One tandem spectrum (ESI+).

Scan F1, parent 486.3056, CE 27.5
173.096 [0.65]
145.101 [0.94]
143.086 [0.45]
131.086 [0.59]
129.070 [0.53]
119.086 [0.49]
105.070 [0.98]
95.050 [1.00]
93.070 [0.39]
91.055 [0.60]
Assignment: Best ion formula, uncertain: C25H44NO8+.
Peak assignments: 173.096 C12H13O+; 145.101 C11H13+; 143.086 C11H11+; 131.086 C10H11+; 129.070 C10H9+; 119.086 C9H11+; 105.070 C8H9+; 95.050 C6H7O+; 93.070 C7H9+; 91.055 C7H7+
